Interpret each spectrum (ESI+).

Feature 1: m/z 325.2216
dominant (>50%) | 89.060 [C4H9O2+],99.044 [C5H7O2+]
major (20-50%) | 59.050 [C3H7O+],133.086 [C6H13O3+],249.193,325.225 [C15H33O7+ (precursor)]
minor (5-20%) | 58.066,87.045 [C4H7O2+],100.048,101.060 [C5H9O2+],103.076 [C5H11O2+],120.081,147.101 [C7H15O3+],191.127 [C9H19O4+],250.197,268.995
trace (<5%) | 85.029 [C4H5O2+],221.161
ID: Ion formula C15H33O7+; adduct and structure open. This ion alone may not settle the call. Observed at 110 s.

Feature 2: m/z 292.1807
dominant (>50%) | 160.112 [C11H14N+]
major (20-50%) | 106.065 [C7H8N+],292.180 [C19H22N3+ (precursor)]
minor (5-20%) | 57.071 [C4H9+],120.081 [C8H10N+],161.115,209.128,218.129
ID: Ion formula C19H22N3+; adduct and structure open. Observed at 112 s.
Candidates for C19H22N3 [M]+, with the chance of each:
CN(N=CC1=[N+](C)c2ccccc2C1(C)C)c1ccccc1, p=30%
something else, p=70%

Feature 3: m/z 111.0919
dominant (>50%) | 111.092 [C6H11N2+ (precursor)]
minor (5-20%) | 69.071 [C5H9+]
trace (<5%) | 55.055 [C4H7+],56.050 [C3H6N+],67.055 [C5H7+],68.050 [C4H6N+],69.034,70.066 [C4H8N+],83.050,83.061 [C4H7N2+],83.086,91.055,93.070,95.050,96.069
ID: Ion formula C6H11N2+; adduct and structure open. Observed at 115 s.

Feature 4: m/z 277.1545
dominant (>50%) | 70.066 [C4H8N+],149.059 [C9H9O2+],260.128
major (20-50%) | 57.071 [C4H9+],58.066 [C3H8N+],71.050 [C4H7O+],96.045 [C5H6NO+],133.065 [C9H9O+],175.112 [C12H15O+],191.107 [C12H15O2+],203.119 [C12H15N2O+],216.138 [C14H18NO+],217.019,261.030
minor (5-20%) | 69.071 [C5H9+],110.061 [C6H8NO+],113.072 [C5H9N2O+],135.081 [C9H11O+],183.041,193.133 [C11H17N2O+],217.123 [C14H17O2+],229.003
ID: Ion formula C15H21N2O3+; adduct and structure open. Observed at 120 s.

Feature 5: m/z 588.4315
dominant (>50%) | 59.050 [C3H7O+],89.060 [C4H9O2+]
major (20-50%) | 57.071 [C4H9+],101.097 [C6H13O+],103.076 [C5H11O2+],133.086 [C6H13O3+],159.138 [C9H19O2+],588.431 [C28H62NO11+ (precursor)]
minor (5-20%) | 73.066 [C4H9O+],83.086 [C6H11+],87.045 [C4H7O2+],87.081 [C5H11O+],101.060 [C5H9O2+],115.112 [C7H15O+],131.107 [C7H15O2+],145.122 [C8H17O2+],147.102 [C7H15O3+],177.111,189.148,191.128 [C9H19O4+],203.164,571.406 [C28H59O11+]
ID: C28H62NO11+; most likely C28H58O11 as [M+NH4]+. No structure assigned. Likely class: Organooxygen compounds. Observed at 125 s.
Candidates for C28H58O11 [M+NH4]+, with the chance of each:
CCC(C)COCCOCCOCCOCCOCCOCCOCCOCCOCCOCCOC(C)C, p=10%
CCCCOCCOCCOCCOCCOCCOCCOCCOCCOCCOCCOCCCC, p=5%
something else, p=85%

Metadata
Species: Homo sapiens
Instrument: Q-Exactive MS
Study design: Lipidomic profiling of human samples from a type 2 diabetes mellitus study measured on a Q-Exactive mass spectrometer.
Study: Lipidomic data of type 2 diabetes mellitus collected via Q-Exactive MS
